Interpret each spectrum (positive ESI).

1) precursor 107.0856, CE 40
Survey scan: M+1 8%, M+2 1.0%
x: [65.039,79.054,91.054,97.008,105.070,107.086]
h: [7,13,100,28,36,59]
ann: ["C5H5+","C6H7+","C7H7+",null,null,"C8H11+ (precursor)"]
Annotation: The ion is C8H11+. Estimated probability 1.00. Retention 6.8 min.
Structure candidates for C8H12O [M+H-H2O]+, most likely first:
- 2,5-dimethylcyclohexa-2,4-dien-1-ol, CC1=CC=C(C)C(O)C1 (0.07)
- 1,5-dimethylcyclohexa-2,4-dien-1-ol, CC1=CC=CC(C)(O)C1 (0.06)
- 1,4-dimethylcyclohexa-2,4-dien-1-ol, CC1=CCC(C)(O)C=C1 (0.05)
- other (0.82)

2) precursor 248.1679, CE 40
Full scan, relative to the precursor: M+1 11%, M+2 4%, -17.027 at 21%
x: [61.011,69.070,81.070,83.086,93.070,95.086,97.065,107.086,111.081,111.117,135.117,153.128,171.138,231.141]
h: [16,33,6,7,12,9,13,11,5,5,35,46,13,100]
ann: ["C2H5S+","C5H9+","C6H9+","C6H11+","C7H9+","C7H11+","C6H9O+","C8H11+","C7H11O+","C8H15+","C10H15+","C10H17O+","C10H19O2+","C12H23O2S+"]
Annotation: The ion is C12H26NO2S+. Estimated probability 0.98. Retention 6.8 min.

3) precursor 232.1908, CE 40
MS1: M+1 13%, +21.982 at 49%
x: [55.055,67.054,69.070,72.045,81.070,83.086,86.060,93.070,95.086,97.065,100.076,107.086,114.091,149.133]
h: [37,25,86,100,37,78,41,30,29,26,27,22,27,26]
ann: ["C4H7+","C5H7+","C5H9+","C3H6NO+","C6H9+","C6H11+","C4H8NO+","C7H9+","C7H11+","C6H9O+","C5H10NO+","C8H11+","C6H12NO+","C11H17+"]
Annotation: Likely formula C12H25NO3 ([M+H]+, ion C12H26NO3+). Estimated probability 0.81. Retention 7.0 min.

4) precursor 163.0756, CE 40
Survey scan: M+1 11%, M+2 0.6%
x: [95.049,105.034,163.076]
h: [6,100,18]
ann: ["C6H7O+","C7H5O+","C10H11O2+ (precursor)"]
Annotation: The ion is C10H11O2+. Possibly formed in the source. Estimated probability 1.00. Retention 6.7 min.

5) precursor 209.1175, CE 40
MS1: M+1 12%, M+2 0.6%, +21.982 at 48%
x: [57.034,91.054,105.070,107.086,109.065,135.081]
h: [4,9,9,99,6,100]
ann: ["C3H5O+","C7H7+","C8H9+","C8H11+","C7H9O+","C9H11O+"]
Annotation: The ion is C12H17O3+. Estimated probability 1.00. Retention 6.4 min.

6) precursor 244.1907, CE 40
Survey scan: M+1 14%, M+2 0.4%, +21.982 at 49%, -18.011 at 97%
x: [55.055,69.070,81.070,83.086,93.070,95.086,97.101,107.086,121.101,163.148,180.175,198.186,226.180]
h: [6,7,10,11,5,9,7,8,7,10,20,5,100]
ann: ["C4H7+","C5H9+","C6H9+","C6H11+","C7H9+","C7H11+","C7H13+","C8H11+","C9H13+","C12H19+","C12H22N+","C12H24NO+","C13H24NO2+"]
Annotation: Likely formula C13H25NO3 ([M+H]+, ion C13H26NO3+). Likely class: Fatty Acyls. Estimated probability 0.99. Retention 7.1 min.
Structure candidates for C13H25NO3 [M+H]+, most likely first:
- 13-amino-13-oxotridecanoic acid, NC(=O)CCCCCCCCCCCC(=O)O (in silico) (0.21)
- other (0.79)

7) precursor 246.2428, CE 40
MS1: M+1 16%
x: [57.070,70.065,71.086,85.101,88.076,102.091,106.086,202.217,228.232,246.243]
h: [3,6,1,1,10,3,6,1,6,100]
ann: ["C4H9+",null,"C5H11+","C6H13+",null,null,null,"C12H28NO+","C14H30NO+","C14H32NO2+ (precursor)"]
Annotation: The ion is C14H32NO2+. Estimated probability 1.00. Retention 6.7 min.

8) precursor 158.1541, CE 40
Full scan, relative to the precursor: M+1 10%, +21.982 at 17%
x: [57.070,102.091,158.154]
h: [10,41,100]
ann: ["C4H9+","C5H12NO+","C9H20NO+ (precursor)"]
Annotation: Likely formula C9H19NO ([M+H]+, ion C9H20NO+). Estimated probability 0.98. Retention 7.1 min.

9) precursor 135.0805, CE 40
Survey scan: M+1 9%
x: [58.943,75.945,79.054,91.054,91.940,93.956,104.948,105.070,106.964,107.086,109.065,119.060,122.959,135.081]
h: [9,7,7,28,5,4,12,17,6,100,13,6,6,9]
ann: [null,null,"C6H7+","C7H7+",null,null,null,"C8H9+",null,"C8H11+","C7H9O+",null,null,"C9H11O+ (precursor)"]
Annotation: The ion is C9H11O+. Likely class: Benzene and substituted derivatives. Estimated probability 1.00. Retention 6.8 min.
Structure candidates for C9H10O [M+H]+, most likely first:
- 2,4-Dimethylbenzaldehyde, Cc1ccc(C=O)c(C)c1 (0.08)
- 3,4-Dimethylbenzaldehyde, Cc1ccc(C=O)cc1C (0.08)
- 3,5-Dimethylbenzaldehyde, Cc1cc(C)cc(C=O)c1 (0.05)
- other (0.79)

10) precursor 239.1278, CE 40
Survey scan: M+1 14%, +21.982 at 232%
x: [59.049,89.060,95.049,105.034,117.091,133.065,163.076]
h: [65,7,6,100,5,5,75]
ann: ["C3H7O+","C4H9O2+","C6H7O+","C7H5O+","C6H13O2+","C9H9O+","C10H11O2+"]
Annotation: Likely formula C13H18O4 ([M+H]+, ion C13H19O4+). Estimated probability 0.97. Retention 6.8 min.
Structure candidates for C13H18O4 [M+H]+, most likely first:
- 2-[2-(2-methoxyethoxy)ethoxy]-1-phenylethanone, COCCOCCOCC(=O)c1ccccc1 (0.14)
- 1-(2-hydroxypropoxy)propan-2-yl benzoate, CC(O)COCC(C)OC(=O)c1ccccc1 (0.09)
- other (0.77)

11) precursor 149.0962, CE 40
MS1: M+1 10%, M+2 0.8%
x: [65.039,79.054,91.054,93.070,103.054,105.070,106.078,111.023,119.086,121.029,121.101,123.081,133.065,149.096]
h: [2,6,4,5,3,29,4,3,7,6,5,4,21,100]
ann: ["C5H5+","C6H7+","C7H7+","C7H9+","C8H7+","C8H9+","C8H10+•",null,"C9H11+",null,"C9H13+","C8H11O+","C9H9O+","C10H13O+ (precursor)"]
Annotation: The ion is C10H13O+. Estimated probability 1.00. Retention 6.8 min.

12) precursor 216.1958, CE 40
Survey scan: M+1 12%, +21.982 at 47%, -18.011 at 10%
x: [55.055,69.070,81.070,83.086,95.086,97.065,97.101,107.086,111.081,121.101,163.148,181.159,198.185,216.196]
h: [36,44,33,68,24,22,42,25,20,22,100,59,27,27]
ann: ["C4H7+","C5H9+","C6H9+","C6H11+","C7H11+","C6H9O+","C7H13+","C8H11+","C7H11O+","C9H13+","C12H19+","C12H21O+","C12H24NO+","C12H26NO2+ (precursor)"]
Annotation: The ion is C12H26NO2+. Estimated probability 1.00. Retention 6.8 min.

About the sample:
Organism or sample type: Mus musculus
Mass spectrometer: Thermo Q Exactive HF hybrid Orbitrap
Genotype: wild type
Treatment: cold exposure 4 C
Method: positive mode, BEH C18
Material: brown adipose tissue
Time: 2 days
Dataset: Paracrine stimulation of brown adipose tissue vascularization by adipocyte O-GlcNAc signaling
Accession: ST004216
